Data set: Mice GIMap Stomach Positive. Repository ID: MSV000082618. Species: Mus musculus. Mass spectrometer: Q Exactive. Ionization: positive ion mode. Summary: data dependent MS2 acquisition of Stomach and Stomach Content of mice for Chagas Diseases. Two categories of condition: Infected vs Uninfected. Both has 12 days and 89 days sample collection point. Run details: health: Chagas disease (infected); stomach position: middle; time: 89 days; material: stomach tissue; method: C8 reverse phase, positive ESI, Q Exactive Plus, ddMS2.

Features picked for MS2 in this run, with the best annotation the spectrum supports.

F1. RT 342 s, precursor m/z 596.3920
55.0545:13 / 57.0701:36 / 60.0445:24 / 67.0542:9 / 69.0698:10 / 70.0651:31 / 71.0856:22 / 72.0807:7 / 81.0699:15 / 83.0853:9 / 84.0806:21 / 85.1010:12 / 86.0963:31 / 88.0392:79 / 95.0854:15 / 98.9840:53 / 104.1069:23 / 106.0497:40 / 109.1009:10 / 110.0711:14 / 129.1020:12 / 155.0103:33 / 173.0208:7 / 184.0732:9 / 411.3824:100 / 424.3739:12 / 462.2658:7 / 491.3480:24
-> Lipid LPS 23:0 (C29H58NO9P, [M+H]+); chains and positions are not fixed.
Assigned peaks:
491.3480 C26H52O6P+ (C3H7NO3 lost)
411.3824 C26H51O3+ (C3H8NO6P lost)
184.0732 C5H15NO4P+
173.0208 C3H10O6P+
155.0103 C3H8O5P+
109.1009 C8H13+
106.0497 C3H8NO3+
104.1069 C5H14NO+
98.9840 H4O4P+
95.0854 C7H11+
88.0392 C3H6NO2+
86.0963 C5H12N+
85.1010 C6H13+
84.0806 C5H10N+
83.0853 C6H11+
81.0699 C6H9+
72.0807 C4H10N+
71.0856 C5H11+
70.0651 C4H8N+
69.0698 C5H9+
67.0542 C5H7+
60.0445 C2H6NO+
57.0701 C4H9+
55.0545 C4H7+

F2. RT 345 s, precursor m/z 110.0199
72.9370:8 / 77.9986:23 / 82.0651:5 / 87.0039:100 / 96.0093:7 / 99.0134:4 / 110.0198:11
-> No confident match or formula.

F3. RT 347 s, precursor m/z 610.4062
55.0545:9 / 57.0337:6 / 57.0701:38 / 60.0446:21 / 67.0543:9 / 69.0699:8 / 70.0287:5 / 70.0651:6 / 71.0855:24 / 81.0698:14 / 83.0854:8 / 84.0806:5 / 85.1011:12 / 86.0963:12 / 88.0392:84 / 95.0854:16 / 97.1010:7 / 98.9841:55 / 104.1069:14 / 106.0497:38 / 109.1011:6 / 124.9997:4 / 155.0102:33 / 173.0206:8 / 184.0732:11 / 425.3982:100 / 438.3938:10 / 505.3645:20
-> Lipid LPS 24:0 (C30H60NO9P, [M+H]+); chains and positions are not fixed.
Assigned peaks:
505.3645 C27H54O6P+ (C3H7NO3 lost)
438.3938 C27H52NO3+ (C3H9O6P lost)
425.3982 C27H53O3+ (C3H8NO6P lost)
184.0732 C5H15NO4P+
173.0206 C3H10O6P+
155.0102 C3H8O5P+
124.9997 C2H6O4P+
109.1011 C8H13+
106.0497 C3H8NO3+
104.1069 C5H14NO+
98.9841 H4O4P+
97.1010 C7H13+
95.0854 C7H11+
88.0392 C3H6NO2+
86.0963 C5H12N+
85.1011 C6H13+
84.0806 C5H10N+
83.0854 C6H11+
81.0698 C6H9+
71.0855 C5H11+
70.0651 C4H8N+
70.0287 C3H4NO+
69.0699 C5H9+
67.0543 C5H7+
60.0446 C2H6NO+
57.0701 C4H9+
57.0337 C3H5O+
55.0545 C4H7+

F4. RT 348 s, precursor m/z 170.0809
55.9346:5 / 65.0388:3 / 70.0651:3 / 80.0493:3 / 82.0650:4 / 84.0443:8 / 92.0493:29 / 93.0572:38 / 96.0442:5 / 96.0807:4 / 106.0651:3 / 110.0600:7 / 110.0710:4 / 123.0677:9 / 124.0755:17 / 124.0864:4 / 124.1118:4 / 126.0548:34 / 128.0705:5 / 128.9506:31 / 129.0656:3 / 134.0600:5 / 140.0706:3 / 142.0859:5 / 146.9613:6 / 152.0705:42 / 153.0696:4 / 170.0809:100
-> Composition C8H12NO3+; not identified further.
Structure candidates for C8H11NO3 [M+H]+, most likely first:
pyridoxine, Cc1ncc(CO)c(CO)c1O (0.08)
6-Acetyl-2,3-dihydro-2-(hydroxymethyl)-4(1H)-pyridinone, CC(=O)C1=CC(=O)CC(CO)N1 (0.05)
7-(hydroxymethyl)-2,3-dihydro-1H-pyrrolizine-1,2-diol, OCc1ccn2c1C(O)C(O)C2 (0.04)
none of these (0.83)
Assigned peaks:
170.0809 C8H12NO3+ (precursor)
152.0705 C8H10NO2+ (H2O lost)
142.0859 C7H12NO2+ (CO lost)
140.0706 C7H10NO2+ (CH2O lost)
134.0600 C8H8NO+ (2 H2O lost)
128.0705 C6H10NO2+ (C2H2O lost)
126.0548 C6H8NO2+ (C2H4O lost)
124.0755 C7H10NO+ (CH2O2 lost)
123.0677 C7H9NO+•
110.0600 C6H8NO+ (C2H4O2 lost)
106.0651 C7H8N+ (CH2O2 + H2O lost)
96.0807 C6H10N+ (C2H2O3 lost)
96.0442 C5H6NO+ (C3H6O2 lost)
93.0572 C6H7N+•
92.0493 C6H6N+ (C2H6O3 lost)
84.0443 C4H6NO+ (C4H6O2 lost)
82.0650 C5H8N+ (C3H4O3 lost)
80.0493 C5H6N+ (C3H6O3 lost)
70.0651 C4H8N+ (C4H4O3 lost)
65.0388 C5H5+ (C3H7NO3 lost)

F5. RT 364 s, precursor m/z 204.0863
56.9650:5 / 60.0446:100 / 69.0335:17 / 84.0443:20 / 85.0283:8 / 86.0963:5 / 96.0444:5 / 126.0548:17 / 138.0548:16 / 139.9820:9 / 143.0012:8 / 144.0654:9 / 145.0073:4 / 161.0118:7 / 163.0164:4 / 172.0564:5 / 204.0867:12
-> Composition C8H14NO5+; not identified further. Likely class: Organooxygen compounds.
Assigned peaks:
204.0867 C8H14NO5+ (precursor)
144.0654 C6H10NO3+ (C2H4O2 lost)
138.0548 C7H8NO2+ (CH6O3 lost)
126.0548 C6H8NO2+ (C2H6O3 lost)
96.0444 C5H6NO+ (C3H8O4 lost)
86.0963 C5H12N+ (C3H2O5 lost)
85.0283 C4H5O2+ (C4H9NO3 lost)
84.0443 C4H6NO+ (C4H8O4 lost)
69.0335 C4H5O+ (C4H9NO4 lost)
60.0446 C2H6NO+ (C6H8O4 lost)

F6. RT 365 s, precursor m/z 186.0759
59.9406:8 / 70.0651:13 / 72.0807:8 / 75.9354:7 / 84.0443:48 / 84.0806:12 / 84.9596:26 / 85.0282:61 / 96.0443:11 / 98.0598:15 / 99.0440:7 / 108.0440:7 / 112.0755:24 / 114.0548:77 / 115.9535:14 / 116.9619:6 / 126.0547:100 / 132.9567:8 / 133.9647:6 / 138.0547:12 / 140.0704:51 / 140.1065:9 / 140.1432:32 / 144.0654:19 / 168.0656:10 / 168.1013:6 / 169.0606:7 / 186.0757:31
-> Composition C8H12NO4+; not identified further.
Assigned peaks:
186.0757 C8H12NO4+ (precursor)
168.0656 C8H10NO3+ (H2O lost)
144.0654 C6H10NO3+ (C2H2O lost)
140.0704 C7H10NO2+ (CH2O2 lost)
138.0547 C7H8NO2+ (CH4O2 lost)
126.0547 C6H8NO2+ (C2H4O2 lost)
114.0548 C5H8NO2+ (C3H4O2 lost)
112.0755 C6H10NO+ (C2H2O3 lost)
108.0440 C6H6NO+ (C2H6O3 lost)
99.0440 C5H7O2+ (C3H5NO2 lost)
98.0598 C5H8NO+ (C3H4O3 lost)
96.0443 C5H6NO+ (C3H6O3 lost)
85.0282 C4H5O2+ (C4H7NO2 lost)
84.0806 C5H10N+ (C3H2O4 lost)
84.0443 C4H6NO+ (C4H6O3 lost)
72.0807 C4H10N+ (C4H2O4 lost)
70.0651 C4H8N+ (C4H4O4 lost)

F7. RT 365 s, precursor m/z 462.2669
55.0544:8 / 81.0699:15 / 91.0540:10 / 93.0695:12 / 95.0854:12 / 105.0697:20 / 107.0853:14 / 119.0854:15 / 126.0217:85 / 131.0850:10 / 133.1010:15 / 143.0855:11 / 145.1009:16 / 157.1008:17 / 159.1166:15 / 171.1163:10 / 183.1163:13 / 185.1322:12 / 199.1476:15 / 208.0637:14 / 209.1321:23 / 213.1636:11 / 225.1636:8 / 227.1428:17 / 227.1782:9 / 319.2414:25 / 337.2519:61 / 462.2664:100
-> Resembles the [M+H-2H2O]+ spectrum of Taurocholic acid (CC(CCC(=O)NCCS(=O)(=O)O)C1CCC2C3C(O)CC4CC(O)CCC4(C)C3CC(O)C12C, m/z 480.2778); the precursor differs by -H2O. 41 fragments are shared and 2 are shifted. That gives C26H40NO4S+. The link is tentative.
Assigned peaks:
462.2664 C26H40NO4S+ (precursor)
337.2519 C24H33O+ (C2H7NO3S lost)
319.2414 C24H31+ (C2H9NO4S lost)
227.1782 C17H23+
225.1636 C17H21+
213.1636 C16H21+
209.1321 C16H17+
208.0637 C7H14NO4S+
199.1476 C15H19+
185.1322 C14H17+
183.1163 C14H15+
171.1163 C13H15+
159.1166 C12H15+
157.1008 C12H13+
145.1009 C11H13+
143.0855 C11H11+
133.1010 C10H13+
131.0850 C10H11+
126.0217 C2H8NO3S+
119.0854 C9H11+
107.0853 C8H11+
105.0697 C8H9+
95.0854 C7H11+
93.0695 C7H9+
91.0540 C7H7+
81.0699 C6H9+
55.0544 C4H7+

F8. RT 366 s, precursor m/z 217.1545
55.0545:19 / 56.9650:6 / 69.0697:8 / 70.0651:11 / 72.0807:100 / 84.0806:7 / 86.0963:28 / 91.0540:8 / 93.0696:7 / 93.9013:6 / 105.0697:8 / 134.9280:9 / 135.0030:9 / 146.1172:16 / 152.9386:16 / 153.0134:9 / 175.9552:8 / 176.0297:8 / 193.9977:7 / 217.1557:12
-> Ion C10H21N2O3+, likely [M+H]+ of C10H20N2O3; structure open. Likely class: Carboxylic acids and derivatives.
Assigned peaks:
217.1557 C10H21N2O3+ (precursor)
146.1172 C7H16NO2+ (C3H5NO lost)
105.0697 C8H9+ (C2H12N2O3 lost)
93.0696 C7H9+ (C3H12N2O3 lost)
91.0540 C7H7+ (C3H14N2O3 lost)
86.0963 C5H12N+ (C5H9NO3 lost)
84.0806 C5H10N+ (C5H11NO3 lost)
72.0807 C4H10N+ (C6H11NO3 lost)
70.0651 C4H8N+ (C6H13NO3 lost)
69.0697 C5H9+ (C5H12N2O3 lost)
55.0545 C4H7+ (C6H14N2O3 lost)
